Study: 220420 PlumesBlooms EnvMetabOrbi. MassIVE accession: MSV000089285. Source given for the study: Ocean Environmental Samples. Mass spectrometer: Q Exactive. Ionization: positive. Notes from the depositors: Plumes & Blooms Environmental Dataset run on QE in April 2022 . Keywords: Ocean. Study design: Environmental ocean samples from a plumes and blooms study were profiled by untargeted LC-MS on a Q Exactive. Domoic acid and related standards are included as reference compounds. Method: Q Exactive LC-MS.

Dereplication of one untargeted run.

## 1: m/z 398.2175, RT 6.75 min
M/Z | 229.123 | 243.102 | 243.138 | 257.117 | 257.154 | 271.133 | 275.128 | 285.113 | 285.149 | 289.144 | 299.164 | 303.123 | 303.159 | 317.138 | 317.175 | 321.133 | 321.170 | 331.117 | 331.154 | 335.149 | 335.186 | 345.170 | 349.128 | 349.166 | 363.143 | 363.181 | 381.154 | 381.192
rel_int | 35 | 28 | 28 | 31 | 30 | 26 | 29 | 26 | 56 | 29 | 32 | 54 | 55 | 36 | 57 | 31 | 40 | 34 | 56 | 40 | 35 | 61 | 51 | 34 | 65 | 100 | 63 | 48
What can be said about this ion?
C20H32NO7+; most likely C20H28O7 as [M+NH4]+. No structure assigned.
Annotated peaks: 257.154: C17H21O2+ | 271.133: C17H19O3+ | 285.113: C17H17O4+ | 285.149: C18H21O3+ | 289.144: C17H21O4+ | 299.164: C19H23O3+ loss of CH9NO4 | 303.123: C17H19O5+ loss of C3H13NO2 | 303.159: C18H23O4+ loss of C2H9NO3 | 317.138: C18H21O5+ loss of C2H11NO2 | 317.175: C19H25O4+ loss of CH7NO3 | 321.133: C17H21O6+ loss of C3H11NO | 321.170: C18H25O5+ loss of C2H7NO2 | 331.154: C19H23O5+ loss of CH9NO2 | 335.149: C18H23O6+ loss of C2H9NO | 335.186: C19H27O5+ loss of CH5NO2 | 345.170: C20H25O5+ loss of 2 H2O + NH3 | 349.166: C19H25O6+ loss of CH7NO | 363.181: C20H27O6+ loss of H2O + NH3 | 381.192: C20H29O7+ loss of NH3

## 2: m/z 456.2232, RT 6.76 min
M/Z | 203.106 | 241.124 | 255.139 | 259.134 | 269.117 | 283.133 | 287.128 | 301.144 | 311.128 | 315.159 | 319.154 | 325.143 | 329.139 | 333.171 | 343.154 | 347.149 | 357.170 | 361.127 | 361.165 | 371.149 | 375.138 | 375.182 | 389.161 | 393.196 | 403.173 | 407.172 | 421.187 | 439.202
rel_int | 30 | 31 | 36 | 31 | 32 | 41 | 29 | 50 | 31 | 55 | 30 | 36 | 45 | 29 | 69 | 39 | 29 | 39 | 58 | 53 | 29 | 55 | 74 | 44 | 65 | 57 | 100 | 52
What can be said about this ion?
C22H34NO9+; most likely C22H30O9 as [M+NH4]+. No structure assigned.
Annotated peaks: 203.106: C13H15O2+ | 259.134: C16H19O3+ | 311.128: C19H19O4+ | 315.159: C19H23O4+ | 319.154: C18H23O5+ | 325.143: C20H21O4+ | 329.139: C19H21O5+ | 333.171: C19H25O5+ | 343.154: C20H23O5+ | 347.149: C19H23O6+ | 357.170: C21H25O5+ loss of CH9NO4 | 361.165: C20H25O6+ loss of C2H9NO3 | 371.149: C21H23O6+ loss of CH11NO3 | 389.161: C21H25O7+ loss of CH9NO2 | 421.187: C22H29O8+ loss of H2O + NH3

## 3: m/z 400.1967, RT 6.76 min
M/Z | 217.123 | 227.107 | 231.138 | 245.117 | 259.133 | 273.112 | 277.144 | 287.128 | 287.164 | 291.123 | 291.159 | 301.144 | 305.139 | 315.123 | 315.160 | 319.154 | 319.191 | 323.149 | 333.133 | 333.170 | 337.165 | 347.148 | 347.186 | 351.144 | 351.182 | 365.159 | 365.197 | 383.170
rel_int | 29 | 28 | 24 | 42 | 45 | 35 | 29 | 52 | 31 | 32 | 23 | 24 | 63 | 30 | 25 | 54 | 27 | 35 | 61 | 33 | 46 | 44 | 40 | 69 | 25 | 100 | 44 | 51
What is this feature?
C19H30NO8+; most likely C19H26O8 as [M+NH4]+. No structure assigned.
Annotated peaks: 217.123: C14H17O2+ | 231.138: C15H19O2+ | 259.133: C16H19O3+ | 273.112: C16H17O4+ | 277.144: C16H21O4+ | 287.128: C17H19O4+ | 287.164: C18H23O3+ | 291.123: C16H19O5+ | 291.159: C17H23O4+ | 301.144: C18H21O4+ loss of CH9NO4 | 305.139: C17H21O5+ loss of C2H9NO3 | 315.123: C18H19O5+ loss of CH11NO3 | 319.154: C18H23O5+ loss of CH7NO3 | 323.149: C17H23O6+ loss of C2H7NO2 | 333.133: C18H21O6+ loss of CH9NO2 | 337.165: C18H25O6+ loss of CH5NO2 | 347.148: C19H23O6+ loss of 2 H2O + NH3 | 351.144: C18H23O7+ loss of CH7NO | 365.159: C19H25O7+ loss of H2O + NH3 | 383.170: C19H27O8+ loss of NH3

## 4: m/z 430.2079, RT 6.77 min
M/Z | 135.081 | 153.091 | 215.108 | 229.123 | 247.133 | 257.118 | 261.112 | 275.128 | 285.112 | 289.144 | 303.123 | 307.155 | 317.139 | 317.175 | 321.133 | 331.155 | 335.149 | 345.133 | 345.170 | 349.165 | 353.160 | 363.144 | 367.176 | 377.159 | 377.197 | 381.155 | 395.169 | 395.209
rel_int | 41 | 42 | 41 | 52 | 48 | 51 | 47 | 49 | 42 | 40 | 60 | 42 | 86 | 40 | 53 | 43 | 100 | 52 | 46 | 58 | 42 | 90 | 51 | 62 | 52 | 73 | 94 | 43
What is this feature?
C20H32NO9+; most likely C20H28O9 as [M+NH4]+. No structure assigned.
Annotated peaks: 135.081: C9H11O+ | 153.091: C9H13O2+ | 215.108: C14H15O2+ | 229.123: C15H17O2+ | 247.133: C15H19O3+ | 285.112: C17H17O4+ | 289.144: C17H21O4+ | 303.123: C17H19O5+ | 307.155: C17H23O5+ | 317.139: C18H21O5+ | 317.175: C19H25O4+ | 321.133: C17H21O6+ | 331.155: C19H23O5+ loss of CH9NO4 | 335.149: C18H23O6+ loss of C2H9NO3 | 345.133: C19H21O6+ loss of CH11NO3 | 349.165: C19H25O6+ loss of CH7NO3 | 353.160: C18H25O7+ loss of C2H7NO2 | 363.144: C19H23O7+ loss of CH9NO2 | 367.176: C19H27O7+ loss of CH5NO2 | 381.155: C19H25O8+ loss of CH7NO | 395.169: C20H27O8+ loss of H2O + NH3

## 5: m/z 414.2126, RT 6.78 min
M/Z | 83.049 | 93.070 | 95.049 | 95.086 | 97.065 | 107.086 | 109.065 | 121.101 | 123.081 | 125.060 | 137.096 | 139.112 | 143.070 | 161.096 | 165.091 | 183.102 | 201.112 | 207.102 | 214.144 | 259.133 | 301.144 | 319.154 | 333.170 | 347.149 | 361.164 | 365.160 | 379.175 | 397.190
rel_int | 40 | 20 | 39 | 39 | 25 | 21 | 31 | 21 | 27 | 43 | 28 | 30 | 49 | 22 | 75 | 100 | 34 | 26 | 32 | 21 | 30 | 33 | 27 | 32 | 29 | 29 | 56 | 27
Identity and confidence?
The ion is C20H32NO8+.
Annotated peaks: 83.049: C5H7O+ | 93.070: C7H9+ | 95.049: C6H7O+ | 95.086: C7H11+ | 97.065: C6H9O+ | 107.086: C8H11+ | 109.065: C7H9O+ | 121.101: C9H13+ | 123.081: C8H11O+ | 125.060: C7H9O2+ | 137.096: C9H13O+ | 139.112: C9H15O+ | 143.070: C7H11O3+ | 161.096: C11H13O+ | 165.091: C10H13O2+ | 183.102: C10H15O3+ | 201.112: C10H17O4+ | 207.102: C12H15O3+ | 214.144: C11H20NO3+ | 301.144: C18H21O4+ | 319.154: C18H23O5+ loss of C2H9NO3 | 333.170: C19H25O5+ loss of CH7NO3 | 347.149: C19H23O6+ loss of CH9NO2 | 361.164: C20H25O6+ loss of 2 H2O + NH3 | 365.160: C19H25O7+ loss of CH7NO | 379.175: C20H27O7+ loss of H2O + NH3

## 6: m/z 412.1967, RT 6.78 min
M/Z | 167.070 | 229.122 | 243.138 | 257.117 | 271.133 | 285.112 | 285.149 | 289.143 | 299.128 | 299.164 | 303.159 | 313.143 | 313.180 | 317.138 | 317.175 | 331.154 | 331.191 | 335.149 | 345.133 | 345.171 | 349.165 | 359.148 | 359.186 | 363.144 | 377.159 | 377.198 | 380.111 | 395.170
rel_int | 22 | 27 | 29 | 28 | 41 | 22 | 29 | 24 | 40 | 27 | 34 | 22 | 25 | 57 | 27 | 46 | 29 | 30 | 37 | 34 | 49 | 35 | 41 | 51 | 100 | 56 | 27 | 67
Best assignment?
C20H30NO8+; most likely C20H26O8 as [M+NH4]+. No structure assigned.
Annotated peaks: 167.070: C9H11O3+ | 229.122: C15H17O2+ | 243.138: C16H19O2+ | 271.133: C17H19O3+ | 285.112: C17H17O4+ | 285.149: C18H21O3+ | 289.143: C17H21O4+ | 299.128: C18H19O4+ | 299.164: C19H23O3+ | 303.159: C18H23O4+ | 313.143: C19H21O4+ loss of CH9NO4 | 317.138: C18H21O5+ loss of C2H9NO3 | 317.175: C19H25O4+ loss of CH5NO4 | 331.154: C19H23O5+ loss of CH7NO3 | 335.149: C18H23O6+ loss of C2H7NO2 | 345.133: C19H21O6+ loss of CH9NO2 | 349.165: C19H25O6+ loss of CH5NO2 | 359.148: C20H23O6+ loss of 2 H2O + NH3 | 363.144: C19H23O7+ loss of CH7NO | 377.159: C20H25O7+ loss of H2O + NH3 | 395.170: C20H27O8+ loss of NH3

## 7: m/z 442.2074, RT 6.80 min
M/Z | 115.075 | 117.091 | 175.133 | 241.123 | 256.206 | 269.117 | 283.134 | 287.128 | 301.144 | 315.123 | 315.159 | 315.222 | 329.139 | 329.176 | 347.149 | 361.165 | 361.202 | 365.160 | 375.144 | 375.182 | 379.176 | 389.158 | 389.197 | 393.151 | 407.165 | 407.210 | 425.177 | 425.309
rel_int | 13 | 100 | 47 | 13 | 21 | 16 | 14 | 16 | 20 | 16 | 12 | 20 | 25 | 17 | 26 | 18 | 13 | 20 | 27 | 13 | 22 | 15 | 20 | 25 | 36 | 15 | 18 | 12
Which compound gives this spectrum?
The ion is C21H32NO9+.
Annotated peaks: 115.075: C6H11O2+ | 117.091: C6H13O2+ | 175.133: C9H19O3+ | 241.123: C16H17O2+ | 256.206: C18H26N+ | 283.134: C18H19O3+ | 301.144: C18H21O4+ | 315.123: C18H19O5+ | 315.159: C19H23O4+ | 329.139: C19H21O5+ | 329.176: C20H25O4+ | 347.149: C19H23O6+ loss of C2H9NO3 | 361.165: C20H25O6+ loss of CH7NO3 | 365.160: C19H25O7+ loss of C2H7NO2 | 375.144: C20H23O7+ loss of CH9NO2 | 379.176: C20H27O7+ loss of CH5NO2

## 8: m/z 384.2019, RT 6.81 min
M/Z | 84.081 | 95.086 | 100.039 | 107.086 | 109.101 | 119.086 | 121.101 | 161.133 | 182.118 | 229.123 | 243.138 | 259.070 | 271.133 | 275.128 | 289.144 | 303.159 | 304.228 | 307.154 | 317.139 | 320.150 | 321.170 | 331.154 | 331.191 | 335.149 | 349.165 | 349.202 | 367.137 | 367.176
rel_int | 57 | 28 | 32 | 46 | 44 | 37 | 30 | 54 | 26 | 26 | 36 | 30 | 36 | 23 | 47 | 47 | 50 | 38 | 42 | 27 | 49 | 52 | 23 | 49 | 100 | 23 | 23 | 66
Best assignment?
The ion is C19H30NO7+.
Annotated peaks: 95.086: C7H11+ | 107.086: C8H11+ | 109.101: C8H13+ | 119.086: C9H11+ | 121.101: C9H13+ | 161.133: C12H17+ | 182.118: C10H16NO2+ | 243.138: C16H19O2+ | 271.133: C17H19O3+ | 275.128: C16H19O4+ | 289.144: C17H21O4+ loss of C2H9NO3 | 303.159: C18H23O4+ loss of CH7NO3 | 307.154: C17H23O5+ loss of C2H7NO2 | 317.139: C18H21O5+ loss of CH9NO2 | 320.150: C17H22NO5+ loss of C2H8O2 | 321.170: C18H25O5+ loss of CH5NO2 | 331.154: C19H23O5+ loss of 2 H2O + NH3 | 335.149: C18H23O6+ loss of CH7NO | 349.165: C19H25O6+ loss of H2O + NH3 | 367.176: C19H27O7+ loss of NH3

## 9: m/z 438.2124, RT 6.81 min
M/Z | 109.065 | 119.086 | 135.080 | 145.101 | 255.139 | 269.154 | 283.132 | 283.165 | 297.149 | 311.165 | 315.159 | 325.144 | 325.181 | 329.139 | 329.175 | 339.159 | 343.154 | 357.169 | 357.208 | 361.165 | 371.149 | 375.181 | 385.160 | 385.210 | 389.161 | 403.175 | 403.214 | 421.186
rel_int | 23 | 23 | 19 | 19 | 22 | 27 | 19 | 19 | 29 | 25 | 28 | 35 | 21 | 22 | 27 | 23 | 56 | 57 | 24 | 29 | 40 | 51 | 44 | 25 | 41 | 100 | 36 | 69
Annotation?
The ion is C22H32NO8+.
Annotated peaks: 109.065: C7H9O+ | 119.086: C9H11+ | 135.080: C9H11O+ | 145.101: C11H13+ | 255.139: C17H19O2+ | 269.154: C18H21O2+ | 297.149: C19H21O3+ | 311.165: C20H23O3+ | 315.159: C19H23O4+ | 325.144: C20H21O4+ | 325.181: C21H25O3+ | 329.139: C19H21O5+ | 329.175: C20H25O4+ | 339.159: C21H23O4+ loss of CH9NO4 | 343.154: C20H23O5+ loss of C2H9NO3 | 357.169: C21H25O5+ loss of CH7NO3 | 361.165: C20H25O6+ loss of C2H7NO2 | 371.149: C21H23O6+ loss of CH9NO2 | 375.181: C21H27O6+ loss of CH5NO2 | 385.210: C19H31NO7+• | 389.161: C21H25O7+ loss of CH7NO | 403.175: C22H27O7+ loss of H2O + NH3 | 421.186: C22H29O8+ loss of NH3

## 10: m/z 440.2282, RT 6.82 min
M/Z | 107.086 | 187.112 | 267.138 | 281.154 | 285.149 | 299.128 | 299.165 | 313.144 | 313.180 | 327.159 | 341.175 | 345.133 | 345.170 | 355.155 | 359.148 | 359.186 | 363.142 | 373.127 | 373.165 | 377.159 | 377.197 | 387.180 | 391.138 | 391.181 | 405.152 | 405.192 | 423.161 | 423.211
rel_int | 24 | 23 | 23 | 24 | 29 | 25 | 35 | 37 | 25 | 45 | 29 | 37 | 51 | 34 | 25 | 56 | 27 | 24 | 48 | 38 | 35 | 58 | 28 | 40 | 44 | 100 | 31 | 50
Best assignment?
C22H34NO8+; most likely C22H30O8 as [M+NH4]+. No structure assigned.
Annotated peaks: 107.086: C8H11+ | 187.112: C13H15O+ | 281.154: C19H21O2+ | 299.165: C19H23O3+ | 313.144: C19H21O4+ | 313.180: C20H25O3+ | 327.159: C20H23O4+ | 341.175: C21H25O4+ loss of CH9NO4 | 345.133: C19H21O6+ loss of C3H13NO2 | 345.170: C20H25O5+ loss of C2H9NO3 | 355.155: C21H23O5+ loss of CH11NO3 | 359.186: C21H27O5+ loss of CH7NO3 | 373.165: C21H25O6+ loss of CH9NO2 | 377.159: C20H25O7+ loss of C2H9NO | 377.197: C21H29O6+ loss of CH5NO2 | 387.180: C22H27O6+ loss of 2 H2O + NH3 | 405.192: C22H29O7+ loss of H2O + NH3

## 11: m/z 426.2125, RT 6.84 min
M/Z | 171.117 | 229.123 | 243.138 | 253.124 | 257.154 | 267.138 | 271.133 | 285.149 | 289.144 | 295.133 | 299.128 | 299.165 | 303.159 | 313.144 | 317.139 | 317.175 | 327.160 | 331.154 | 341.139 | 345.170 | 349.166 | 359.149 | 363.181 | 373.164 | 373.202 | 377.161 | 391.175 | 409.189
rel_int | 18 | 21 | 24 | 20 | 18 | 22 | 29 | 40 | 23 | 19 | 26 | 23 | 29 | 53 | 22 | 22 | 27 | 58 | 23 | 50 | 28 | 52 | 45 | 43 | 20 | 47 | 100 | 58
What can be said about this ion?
C21H32NO8+; most likely C21H28O8 as [M+NH4]+. No structure assigned.
Annotated peaks: 171.117: C13H15+ | 229.123: C15H17O2+ | 243.138: C16H19O2+ | 257.154: C17H21O2+ | 267.138: C18H19O2+ | 285.149: C18H21O3+ | 289.144: C17H21O4+ | 295.133: C19H19O3+ | 299.128: C18H19O4+ | 299.165: C19H23O3+ | 303.159: C18H23O4+ | 313.144: C19H21O4+ | 317.139: C18H21O5+ | 317.175: C19H25O4+ | 327.160: C20H23O4+ loss of CH9NO4 | 331.154: C19H23O5+ loss of C2H9NO3 | 341.139: C20H21O5+ loss of CH11NO3 | 345.170: C20H25O5+ loss of CH7NO3 | 349.166: C19H25O6+ loss of C2H7NO2 | 359.149: C20H23O6+ loss of CH9NO2 | 363.181: C20H27O6+ loss of CH5NO2 | 373.164: C21H25O6+ loss of 2 H2O + NH3 | 377.161: C20H25O7+ loss of CH7NO | 391.175: C21H27O7+ loss of H2O + NH3

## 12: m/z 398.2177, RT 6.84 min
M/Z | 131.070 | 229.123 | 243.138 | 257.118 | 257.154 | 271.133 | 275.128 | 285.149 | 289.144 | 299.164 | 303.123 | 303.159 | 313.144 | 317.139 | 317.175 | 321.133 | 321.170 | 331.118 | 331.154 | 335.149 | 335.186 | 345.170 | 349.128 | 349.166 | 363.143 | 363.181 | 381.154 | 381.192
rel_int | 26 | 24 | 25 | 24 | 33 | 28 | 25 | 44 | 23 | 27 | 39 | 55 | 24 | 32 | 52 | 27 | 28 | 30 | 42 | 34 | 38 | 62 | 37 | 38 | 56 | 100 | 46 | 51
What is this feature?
C20H32NO7+; most likely C20H28O7 as [M+NH4]+. No structure assigned.
Annotated peaks: 131.070: C6H11O3+ | 257.154: C17H21O2+ | 271.133: C17H19O3+ | 285.149: C18H21O3+ | 289.144: C17H21O4+ | 299.164: C19H23O3+ loss of CH9NO4 | 303.123: C17H19O5+ loss of C3H13NO2 | 303.159: C18H23O4+ loss of C2H9NO3 | 313.144: C19H21O4+ loss of CH11NO3 | 317.139: C18H21O5+ loss of C2H11NO2 | 317.175: C19H25O4+ loss of CH7NO3 | 321.133: C17H21O6+ loss of C3H11NO | 321.170: C18H25O5+ loss of C2H7NO2 | 331.154: C19H23O5+ loss of CH9NO2 | 335.149: C18H23O6+ loss of C2H9NO | 335.186: C19H27O5+ loss of CH5NO2 | 345.170: C20H25O5+ loss of 2 H2O + NH3 | 349.166: C19H25O6+ loss of CH7NO | 363.181: C20H27O6+ loss of H2O + NH3 | 381.192: C20H29O7+ loss of NH3

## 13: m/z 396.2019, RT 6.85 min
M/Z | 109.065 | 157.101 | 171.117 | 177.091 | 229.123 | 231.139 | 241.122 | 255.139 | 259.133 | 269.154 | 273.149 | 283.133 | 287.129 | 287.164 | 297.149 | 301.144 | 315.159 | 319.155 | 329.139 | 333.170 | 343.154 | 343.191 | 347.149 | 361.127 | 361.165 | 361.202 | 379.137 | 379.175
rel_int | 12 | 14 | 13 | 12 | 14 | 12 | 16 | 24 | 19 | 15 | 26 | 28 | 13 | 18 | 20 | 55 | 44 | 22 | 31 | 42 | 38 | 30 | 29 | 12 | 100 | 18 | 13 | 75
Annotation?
C20H30NO7+; most likely C20H26O7 as [M+NH4]+. No structure assigned.
Annotated peaks: 109.065: C7H9O+ | 157.101: C12H13+ | 171.117: C13H15+ | 177.091: C11H13O2+ | 229.123: C15H17O2+ | 231.139: C15H19O2+ | 255.139: C17H19O2+ | 259.133: C16H19O3+ | 269.154: C18H21O2+ | 273.149: C17H21O3+ | 283.133: C18H19O3+ | 287.129: C17H19O4+ | 287.164: C18H23O3+ | 297.149: C19H21O3+ loss of CH9NO4 | 301.144: C18H21O4+ loss of C2H9NO3 | 315.159: C19H23O4+ loss of CH7NO3 | 319.155: C18H23O5+ loss of C2H7NO2 | 329.139: C19H21O5+ loss of CH9NO2 | 333.170: C19H25O5+ loss of CH5NO2 | 343.154: C20H23O5+ loss of 2 H2O + NH3 | 347.149: C19H23O6+ loss of CH7NO | 361.165: C20H25O6+ loss of H2O + NH3 | 379.175: C20H27O7+ loss of NH3

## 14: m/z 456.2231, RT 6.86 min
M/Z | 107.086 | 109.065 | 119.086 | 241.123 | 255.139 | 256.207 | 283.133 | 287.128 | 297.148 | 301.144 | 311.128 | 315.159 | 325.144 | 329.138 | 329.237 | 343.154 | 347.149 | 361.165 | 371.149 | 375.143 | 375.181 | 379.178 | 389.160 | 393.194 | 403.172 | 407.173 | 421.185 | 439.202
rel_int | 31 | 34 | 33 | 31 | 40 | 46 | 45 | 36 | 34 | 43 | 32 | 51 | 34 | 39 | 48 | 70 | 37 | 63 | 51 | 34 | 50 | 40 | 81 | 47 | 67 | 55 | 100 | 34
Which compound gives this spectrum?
The ion is C22H34NO9+.
Annotated peaks: 107.086: C8H11+ | 109.065: C7H9O+ | 119.086: C9H11+ | 241.123: C16H17O2+ | 256.207: C18H26N+ | 297.148: C19H21O3+ | 311.128: C19H19O4+ | 315.159: C19H23O4+ | 325.144: C20H21O4+ | 329.138: C19H21O5+ | 343.154: C20H23O5+ | 347.149: C19H23O6+ | 361.165: C20H25O6+ loss of C2H9NO3 | 371.149: C21H23O6+ loss of CH11NO3 | 375.181: C21H27O6+ loss of CH7NO3 | 389.160: C21H25O7+ loss of CH9NO2 | 421.185: C22H29O8+ loss of H2O + NH3

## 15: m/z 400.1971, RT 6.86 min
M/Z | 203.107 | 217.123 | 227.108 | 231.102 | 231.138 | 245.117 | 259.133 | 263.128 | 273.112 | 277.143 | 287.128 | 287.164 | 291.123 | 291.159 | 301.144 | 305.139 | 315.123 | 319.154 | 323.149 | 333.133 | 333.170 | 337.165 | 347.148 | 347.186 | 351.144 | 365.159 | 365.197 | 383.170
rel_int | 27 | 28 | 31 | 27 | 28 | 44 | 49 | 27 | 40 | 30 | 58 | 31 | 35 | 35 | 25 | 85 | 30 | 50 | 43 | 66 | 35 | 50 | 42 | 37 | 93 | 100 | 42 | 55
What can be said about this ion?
C19H30NO8+; most likely C19H26O8 as [M+NH4]+. No structure assigned.
Annotated peaks: 203.107: C13H15O2+ | 217.123: C14H17O2+ | 231.138: C15H19O2+ | 259.133: C16H19O3+ | 263.128: C15H19O4+ | 273.112: C16H17O4+ | 277.143: C16H21O4+ | 287.128: C17H19O4+ | 287.164: C18H23O3+ | 291.123: C16H19O5+ | 291.159: C17H23O4+ | 301.144: C18H21O4+ loss of CH9NO4 | 305.139: C17H21O5+ loss of C2H9NO3 | 315.123: C18H19O5+ loss of CH11NO3 | 319.154: C18H23O5+ loss of CH7NO3 | 323.149: C17H23O6+ loss of C2H7NO2 | 333.133: C18H21O6+ loss of CH9NO2 | 337.165: C18H25O6+ loss of CH5NO2 | 347.148: C19H23O6+ loss of 2 H2O + NH3 | 351.144: C18H23O7+ loss of CH7NO | 365.159: C19H25O7+ loss of H2O + NH3 | 383.170: C19H27O8+ loss of NH3

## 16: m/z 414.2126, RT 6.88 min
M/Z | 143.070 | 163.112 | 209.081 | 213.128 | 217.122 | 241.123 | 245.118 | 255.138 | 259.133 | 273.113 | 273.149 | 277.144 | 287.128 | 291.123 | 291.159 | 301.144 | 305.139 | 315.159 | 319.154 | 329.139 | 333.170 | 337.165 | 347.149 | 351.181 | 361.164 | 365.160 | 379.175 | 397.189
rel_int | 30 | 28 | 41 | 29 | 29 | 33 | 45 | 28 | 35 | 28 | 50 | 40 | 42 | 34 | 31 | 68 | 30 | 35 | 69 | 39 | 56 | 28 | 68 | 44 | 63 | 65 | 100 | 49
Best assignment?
C20H32NO8+; most likely C20H28O8 as [M+NH4]+. No structure assigned.
Annotated peaks: 143.070: C7H11O3+ | 163.112: C11H15O+ | 209.081: C11H13O4+ | 213.128: C15H17O+ | 217.122: C14H17O2+ | 255.138: C17H19O2+ | 273.149: C17H21O3+ | 277.144: C16H21O4+ | 287.128: C17H19O4+ | 291.159: C17H23O4+ | 301.144: C18H21O4+ | 305.139: C17H21O5+ | 315.159: C19H23O4+ loss of CH9NO4 | 319.154: C18H23O5+ loss of C2H9NO3 | 329.139: C19H21O5+ loss of CH11NO3 | 333.170: C19H25O5+ loss of CH7NO3 | 337.165: C18H25O6+ loss of C2H7NO2 | 347.149: C19H23O6+ loss of CH9NO2 | 351.181: C19H27O6+ loss of CH5NO2 | 361.164: C20H25O6+ loss of 2 H2O + NH3 | 365.160: C19H25O7+ loss of CH7NO | 379.175: C20H27O7+ loss of H2O + NH3

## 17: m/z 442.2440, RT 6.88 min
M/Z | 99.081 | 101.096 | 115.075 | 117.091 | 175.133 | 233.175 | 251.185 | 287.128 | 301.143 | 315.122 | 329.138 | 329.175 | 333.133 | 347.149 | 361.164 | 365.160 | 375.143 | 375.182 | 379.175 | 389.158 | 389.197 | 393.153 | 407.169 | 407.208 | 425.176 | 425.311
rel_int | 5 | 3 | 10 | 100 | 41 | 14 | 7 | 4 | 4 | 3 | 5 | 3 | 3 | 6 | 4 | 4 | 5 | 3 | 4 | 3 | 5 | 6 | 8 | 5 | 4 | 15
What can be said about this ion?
C22H36NO8+; most likely C22H32O8 as [M+NH4]+. No structure assigned.
Annotated peaks: 99.081: C6H11O+ | 115.075: C6H11O2+ | 117.091: C6H13O2+ | 175.133: C9H19O3+ | 233.175: C12H25O4+ | 251.185: C12H27O5+ | 329.138: C19H21O5+ | 347.149: C19H23O6+ loss of C3H13NO2 | 361.164: C20H25O6+ loss of C2H11NO2 | 379.175: C20H27O7+ loss of C2H9NO | 389.197: C22H29O6+ loss of 2 H2O + NH3

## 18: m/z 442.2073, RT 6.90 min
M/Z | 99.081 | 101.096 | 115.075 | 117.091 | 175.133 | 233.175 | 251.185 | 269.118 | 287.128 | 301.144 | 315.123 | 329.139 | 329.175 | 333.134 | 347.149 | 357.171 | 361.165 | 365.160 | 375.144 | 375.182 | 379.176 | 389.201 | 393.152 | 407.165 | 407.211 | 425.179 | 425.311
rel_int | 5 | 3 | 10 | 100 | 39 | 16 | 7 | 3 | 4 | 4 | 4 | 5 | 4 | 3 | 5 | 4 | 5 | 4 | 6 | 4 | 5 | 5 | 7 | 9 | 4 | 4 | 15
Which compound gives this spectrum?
C21H32NO9+; most likely C21H28O9 as [M+NH4]+. No structure assigned.
Annotated peaks: 99.081: C6H11O+ | 115.075: C6H11O2+ | 117.091: C6H13O2+ | 175.133: C9H19O3+ | 233.175: C12H25O4+ | 251.185: C12H27O5+ | 329.139: C19H21O5+ | 347.149: C19H23O6+ loss of C2H9NO3 | 361.165: C20H25O6+ loss of CH7NO3 | 365.160: C19H25O7+ loss of C2H7NO2 | 375.144: C20H23O7+ loss of CH9NO2 | 379.176: C20H27O7+ loss of CH5NO2

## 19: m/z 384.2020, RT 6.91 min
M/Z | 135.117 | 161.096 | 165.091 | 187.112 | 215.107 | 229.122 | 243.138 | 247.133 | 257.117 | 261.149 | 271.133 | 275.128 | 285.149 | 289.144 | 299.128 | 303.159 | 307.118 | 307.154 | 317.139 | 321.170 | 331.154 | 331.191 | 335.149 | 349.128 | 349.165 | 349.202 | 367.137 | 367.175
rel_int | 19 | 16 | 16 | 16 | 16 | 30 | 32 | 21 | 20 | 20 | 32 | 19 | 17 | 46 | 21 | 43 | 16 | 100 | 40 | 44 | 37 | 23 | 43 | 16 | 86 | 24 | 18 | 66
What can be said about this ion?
C19H30NO7+; most likely C19H26O7 as [M+NH4]+. No structure assigned.
Annotated peaks: 135.117: C10H15+ | 161.096: C11H13O+ | 165.091: C10H13O2+ | 187.112: C13H15O+ | 243.138: C16H19O2+ | 247.133: C15H19O3+ | 257.117: C16H17O3+ | 261.149: C16H21O3+ | 271.133: C17H19O3+ | 275.128: C16H19O4+ | 285.149: C18H21O3+ loss of CH9NO4 | 289.144: C17H21O4+ loss of C2H9NO3 | 299.128: C18H19O4+ loss of CH11NO3 | 303.159: C18H23O4+ loss of CH7NO3 | 307.118: C16H19O6+ loss of C3H11NO | 307.154: C17H23O5+ loss of C2H7NO2 | 317.139: C18H21O5+ loss of CH9NO2 | 321.170: C18H25O5+ loss of CH5NO2 | 331.154: C19H23O5+ loss of 2 H2O + NH3 | 335.149: C18H23O6+ loss of CH7NO | 349.165: C19H25O6+ loss of H2O + NH3 | 367.175: C19H27O7+ loss of NH3

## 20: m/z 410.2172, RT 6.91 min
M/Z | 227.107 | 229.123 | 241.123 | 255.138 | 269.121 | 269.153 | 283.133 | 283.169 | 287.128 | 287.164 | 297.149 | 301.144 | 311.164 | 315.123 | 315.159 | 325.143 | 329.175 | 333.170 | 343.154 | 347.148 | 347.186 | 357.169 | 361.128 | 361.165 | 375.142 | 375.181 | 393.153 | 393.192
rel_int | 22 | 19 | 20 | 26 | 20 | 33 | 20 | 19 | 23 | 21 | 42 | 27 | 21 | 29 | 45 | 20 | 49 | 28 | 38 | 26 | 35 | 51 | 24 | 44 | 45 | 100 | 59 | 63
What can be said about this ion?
C21H32NO7+; most likely C21H28O7 as [M+NH4]+. No structure assigned.
Annotated peaks: 229.123: C15H17O2+ | 269.153: C18H21O2+ | 283.133: C18H19O3+ | 283.169: C19H23O2+ | 287.164: C18H23O3+ | 297.149: C19H21O3+ | 301.144: C18H21O4+ | 311.164: C20H23O3+ loss of CH9NO4 | 315.123: C18H19O5+ loss of C3H13NO2 | 315.159: C19H23O4+ loss of C2H9NO3 | 325.143: C20H21O4+ loss of CH11NO3 | 329.175: C20H25O4+ loss of CH7NO3 | 333.170: C19H25O5+ loss of C2H7NO2 | 343.154: C20H23O5+ loss of CH9NO2 | 347.148: C19H23O6+ loss of C2H9NO | 347.186: C20H27O5+ loss of CH5NO2 | 357.169: C21H25O5+ loss of 2 H2O + NH3 | 361.165: C20H25O6+ loss of CH7NO | 375.181: C21H27O6+ loss of H2O + NH3 | 393.192: C21H29O7+ loss of NH3
